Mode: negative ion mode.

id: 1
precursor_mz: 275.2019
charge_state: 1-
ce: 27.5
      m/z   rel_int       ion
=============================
  59.0139        40 C2H3O2-
  71.0136         9 C3H3O2-
  79.9137         7
 177.1647        33 C13H21-
 203.1820         7 C15H23-
 205.1253         9
 231.2121        88 C17H27-
 232.2156         9
 257.1903        11
 275.2017      1000 precursor
Call: Composition C18H27O2-; not identified further. Likely class: Fatty Acyls. (p = 1.00).

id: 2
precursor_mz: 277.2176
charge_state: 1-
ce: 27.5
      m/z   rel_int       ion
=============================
  59.0139        90 C2H3O2-
  61.9883        25
 121.0294        20 C7H5O2-
 134.8950        29
 194.9279        21
 205.1599        19 C14H21O-
 218.8667        21
 241.7938        19
 277.2173      1000 precursor
Call: Composition C18H29O2-; not identified further. (p = 0.98).

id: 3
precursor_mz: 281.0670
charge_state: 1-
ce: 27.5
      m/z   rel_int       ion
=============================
  59.0137        83 C2H3O2-
  60.0522        16
  68.0140        16
  69.0346        33
  71.0138        43 C3H3O2-
  72.9931        25
  75.0088       286 C2H3O3-
  83.0504        14
  85.0297        20
  87.0087        15
  89.0246        61 C3H5O3-
  93.0349        18
  96.9597        15
  98.0219        12
 117.0195        21
 119.0504       573  C8H7O-
 120.0538        23
 130.0112        14
 134.0376        75
 135.0302      1000 C4H7O5-
 138.0564       105
 139.1132        25
 145.0291        18
 163.0403       941 C9H7O3-
 164.0438        50
 179.1113        14
 192.0665        55
 193.0508        51 C10H9O4-
Call: Likely formula C13H14O7 ([M-H]-, ion C13H13O7-). Likely class: Cinnamic acids and derivatives. (p = 0.98).
Chance of each structure for C13H14O7 [M-H]-: O=C(C=Cc1ccc(O)cc1)OC(C(=O)O)C(O)CO (in silico) 0.06 | O=C(C=Cc1ccc(O)cc1)OC(CO)C(O)C(=O)O (in silico) 0.05 | O=C(C=Cc1ccc(O)cc1)OCC(O)C(O)C(=O)O (in silico) 0.04 | not listed 0.85

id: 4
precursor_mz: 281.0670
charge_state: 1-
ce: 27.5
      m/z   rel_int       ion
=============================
  59.0140        55 C2H3O2-
  70.9201        14
  71.0137        26
  72.9930        17
  73.0295        10
  75.0088        67 C2H3O3-
  89.0246        23
  93.0350        11
  96.9604        13
 119.0505       601  C8H7O-
 120.0535        18
 121.0301        11
 123.0819        11
 133.0296        16
 134.0375        20
 135.0302       231 C4H7O5-
 135.0456        54 C8H7O2-
 137.0237        12
 145.0299        11
 149.0612        19
 161.0249        39
 163.0404      1000 C9H7O3-
 164.0433        40
 177.0558        23
 179.0352        48 C9H7O4-
 221.0459        37
 237.1506        17
 281.0674        14 precursor
Call: Likely formula C13H14O7 ([M-H]-, ion C13H13O7-). Likely class: Cinnamic acids and derivatives. (p = 0.98).
Chance of each structure for C13H14O7 [M-H]-: O=C(C=Cc1ccc(O)cc1)OC(C(=O)O)C(O)CO (in silico) 0.06 | O=C(C=Cc1ccc(O)cc1)OC(CO)C(O)C(=O)O (in silico) 0.05 | O=C(C=Cc1ccc(O)cc1)OCC(O)C(O)C(=O)O (in silico) 0.04 | not listed 0.85

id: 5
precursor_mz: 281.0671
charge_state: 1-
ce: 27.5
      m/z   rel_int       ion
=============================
  57.0345        21
  59.0138        25
  71.0140        19
  72.9933        14
  73.0295        35
  75.0088        35
  82.0299       264
  83.0504        30
  87.0089       273 C3H3O3-
  93.0347        19
  98.0250       107
 100.0407       105
 111.0453        13
 117.0196       308 C4H5O4-
 119.0504       610  C8H7O-
 120.0536        17
 121.0663        19
 123.0818        62
 124.0766        48
 135.0303       158 C4H7O5-
 136.0770       117
 137.0247        14
 137.0974        13
 139.0765        12
 145.0304        12
 145.1025        14
 153.0926        13
 163.0403      1000 C9H7O3-
 164.0435        34
 171.1183        66
 189.1288        38
 201.1284        30
 207.1395        14
 219.1389        17
 235.1104        48
 237.1499       118
Call: Composition C13H13O7-; not identified further. Likely class: Cinnamic acids and derivatives. (p = 1.00).

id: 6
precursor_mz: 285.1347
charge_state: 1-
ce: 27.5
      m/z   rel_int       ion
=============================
  57.0344        42  C3H5O-
  59.0138      1000 C2H3O2-
  71.0502        10
  83.0503        27
  87.0089       114 C3H3O3-
  87.0450        10
  97.0656        18
  99.0454        16
 111.0457        12
 116.0719        19
 123.0819        11
 125.0607        11
 133.0297        44 C8H5O2-
 151.0034        10
 161.1331        13
 163.1128        52 C11H15O-
 165.0925        26
 181.1237        21
 197.1189        96 C11H17O3-
 207.1033        18
 223.1129        20
 223.1339       252 C13H19O3-
 224.1394        11
 225.1134       195 C12H17O4-
 267.1242       191 C14H19O5-
 285.1345       492 precursor
Call: Composition C14H21O6-; not identified further. (p = 1.00).

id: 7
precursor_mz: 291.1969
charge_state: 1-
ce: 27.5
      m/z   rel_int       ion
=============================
  59.0136        13 C2H3O2-
  70.8941        20
 148.0897        16
 150.1052         9
 165.1286       236 C11H17O-
 166.1316        12
 180.8924         8
 247.2070       125 C17H27O-
 248.2117        15
 273.1862        73 C18H25O2-
 291.1968      1000 precursor
Call: Likely formula C18H28O3 ([M-H]-, ion C18H27O3-). Likely class: Fatty Acyls. (p = 0.99).
Chance of each structure for C18H28O3 [M-H]-: 8-[3-oxo-2-[(E)-pent-2-enyl]cyclopenten-1-yl]octanoic acid, CCC=CCC1=C(CCCCCCCC(=O)O)CCC1=O 0.28 | 10-OPDA, CCC=CCC1C=CC(=O)C1CCCCCCCC(=O)O 0.12 | CCCCC=CC1CCC(=O)C1CC=CCCCC(=O)O 0.04 | not listed 0.56

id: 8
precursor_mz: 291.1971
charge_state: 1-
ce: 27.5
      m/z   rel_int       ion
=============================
  59.0137        36 C2H3O2-
  61.9883        27
  66.0031        11
  70.1019        23
  71.0503       202  C4H7O-
  97.0660        57  C6H9O-
 111.0818        14 C7H11O-
 119.0503        17  C8H7O-
 121.0297        30 C7H5O2-
 145.0300        16 C9H5O2-
 163.0414        19 C9H7O3-
 165.1289        19 C11H17O-
 170.1263        12
 181.1238        17 C11H17O2-
 207.1398        13 C13H19O2-
 209.0463        17
 219.1386        27
 235.1698        28
 247.2068        34 C17H27O-
 291.1969      1000 precursor
Call: Composition C18H27O3-; not identified further. Likely class: Fatty Acyls. (p = 1.00).

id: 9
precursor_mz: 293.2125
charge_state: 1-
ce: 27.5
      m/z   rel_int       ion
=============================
  61.9884         5
  69.0344         6  C4H5O-
  73.0292         5 C3H5O2-
 136.0896         7 C9H12O-•
 146.9857         5
 171.1031        12 C9H15O3-
 192.1153        13 C12H16O2-•
 193.1606        10 C13H21O-
 220.1467        14 C14H20O2-•
 221.1546        40 C14H21O2-
 236.1045        26
 249.1852         6
 249.2230        21 C17H29O-
 265.2177        68 C17H29O2-
 275.2017        18 C18H27O2-
 293.2126      1000 precursor
Call: Composition C18H29O3-; not identified further. (p = 1.00).

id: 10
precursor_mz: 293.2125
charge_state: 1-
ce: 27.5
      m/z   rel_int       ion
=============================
  69.0343         8  C4H5O-
  72.9930        14  C2HO3-
 121.0822         7
 125.0962         8
 139.1128        40 C9H15O-
 153.1280        20 C10H17O-
 177.0338         7
 191.1810        39 C14H23-
 220.1462         9
 225.0410         7
 229.1951        10
 245.1905        10
 247.2066        34 C17H27O-
 275.1998         8
 293.2125      1000 precursor
Call: Composition C18H29O3-; not identified further. (p = 1.00).

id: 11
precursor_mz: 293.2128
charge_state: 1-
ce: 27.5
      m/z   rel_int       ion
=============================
  54.9353         9
  59.0138        21 C2H3O2-
  61.9883        39
  71.0140         9
  74.8912         9
  82.0301        12
  83.0505        12
  92.9279        13
 110.0248        15
 141.0911        10
 151.1128        21 C10H15O-
 153.0920        14
 153.1288        15 C10H17O-
 169.1234        34 C10H17O2-
 193.1597        19 C13H21O-
 197.1185       359 C11H17O3-
 198.1218        13
 213.1512        11
 220.1471        21
 221.1548        39 C14H21O2-
 231.2112        11
 236.1056        35
 249.1864        12
 259.9089         9
 260.1667        10
 275.2018       167 C18H27O2-
 276.2050        14
 293.2126      1000 precursor
Call: Composition C18H29O3-; not identified further. Likely class: Fatty Acyls. (p = 1.00).

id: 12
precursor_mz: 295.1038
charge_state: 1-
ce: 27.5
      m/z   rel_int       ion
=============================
  55.0188        17
  57.0345        16
  58.0061        52
  59.0138      1000 C2H3O2-
  60.0171        14
  71.0139       541 C3H3O2-
  72.9931        30
  73.0295        25
  83.0139        24
  85.0296       148 C4H5O2-
  87.0089        25
  89.0245       615 C3H5O3-
  95.0141        38
  99.0086        19
 101.0245       326 C4H5O3-
 113.0247       219 C5H5O3-
 115.0400        14
 119.0351       297 C4H7O4-
 131.0358        14
 133.0507        26
 137.1762        10
 143.0349        35
 149.0457        15
 161.0457        36
 179.0560        35
 295.1038       944 precursor
Call: Likely formula C11H20O9 ([M-H]-, ion C11H19O9-). (p = 0.99).

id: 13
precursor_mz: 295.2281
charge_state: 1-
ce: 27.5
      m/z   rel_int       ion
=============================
  59.0138        11 C2H3O2-
  70.8938        13
 125.0977        10 C8H13O-
 141.1289        12 C9H17O-
 142.9525         8
 144.9641         7
 150.8126         7
 169.1236        25 C10H17O2-
 197.1192        25 C11H17O3-
 251.2395        10 C17H31O-
 277.2180       103 C18H29O2-
 278.2203         9
 295.2282      1000 precursor
Call: Composition C18H31O3-; not identified further. Likely class: Fatty Acyls. (p = 1.00).

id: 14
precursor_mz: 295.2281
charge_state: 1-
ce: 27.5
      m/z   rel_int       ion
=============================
  59.0137        39 C2H3O2-
  61.9882        14
  62.0447        15
 111.0813        28
 113.0975        27
 115.0422        12
 139.0767        17
 140.9147        13
 149.9344        14
 157.0872       810 C8H13O3-
 158.0910        23
 195.1399        25
 233.2285        22
 234.7803        14
 277.2175       666 C18H29O2-
 278.2206        49
 291.8015        12
 295.2281      1000 precursor
Call: Composition C18H31O3-; not identified further. Likely class: Fatty Acyls. (p = 1.00).

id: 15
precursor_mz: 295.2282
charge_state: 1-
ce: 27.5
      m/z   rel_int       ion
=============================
  57.0344        10  C3H5O-
  59.0139        16 C2H3O2-
 113.0973        22 C7H13O-
 171.1027        10 C9H15O3-
 177.1288         6
 179.1452         7
 181.1232         6
 195.1391       194 C12H19O2-
 196.1426         9
 277.1840         7
 277.2173       201 C18H29O2-
 278.2211        14
 295.2281      1000 precursor
Call: Composition C18H31O3-; not identified further. Likely class: Fatty Acyls. (p = 1.00).

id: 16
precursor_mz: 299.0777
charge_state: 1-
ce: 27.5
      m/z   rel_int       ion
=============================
  59.0138        69 C2H3O2-
  71.0138        19
  85.0297        10
  93.0347       825  C6H5O-
  94.0381        18
 137.0246      1000 C7H5O3-
 138.0281        26
 138.0562        29
 174.9922        17
 217.0029        65
Call: Likely formula C13H16O8 ([M-H]-, ion C13H15O8-). Likely class: Organooxygen compounds. (p = 1.00).
Chance of each structure for C13H16O8 [M-H]-: Benzoic acid + 1O, O-Hex, O=C(O)c1ccc(OC2OC(CO)C(O)C(O)C2O)cc1 0.15 | not listed 0.85

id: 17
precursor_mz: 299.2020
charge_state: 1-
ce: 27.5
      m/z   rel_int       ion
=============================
  59.0137        16 C2H3O2-
 185.0078        12
 217.0027        11
 227.1079        92 C15H15O2-
 228.1125        10
 237.2221        21
 241.1255         5
 269.1556         9 C18H21O2-
 281.2124        14
 283.1703        10 C19H23O2-
 299.2014      1000 precursor
Call: Likely formula C20H28O2 ([M-H]-, ion C20H27O2-). Likely class: Prenol lipids. (p = 0.98).
Chance of each structure for C20H28O2 [M-H]-: Sugiol, CC(C)c1cc2c(cc1O)C1(C)CCCC(C)(C)C1CC2=O 0.29 | 7-Oxototarol, CC(C)c1c(O)ccc2c1C(=O)CC1C(C)(C)CCCC21C 0.06 | CC(C)c1cc2c(cc1O)C(=O)CC1C(C)(C)CCCC21C 0.05 | CCc1cc2c(cc1OC)C(=O)CC1C(C)(C)CCCC21C 0.04 | not listed 0.56

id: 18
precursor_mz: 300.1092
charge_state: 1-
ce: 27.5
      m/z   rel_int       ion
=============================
  59.0137        19
  68.0142        30
  68.9619        13
  68.9663        10
 123.0328        68
 124.0769        10
 130.0876        35
 137.0486        12
 138.0563      1000 C7H8NO2-
 139.0600        31
 152.0720        19
 167.0589        24
 180.0668        50 C9H10NO3-
 300.1090       108 precursor
Call: Composition C13H18NO7-; not identified further. (p = 1.00).

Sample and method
Organism listed for the study: Platycodon grandiflorus
Acquired on: Q Exactive
Title: Reference metabolome of Platycodon grandiflorus, several tissues, redundant spectra removed
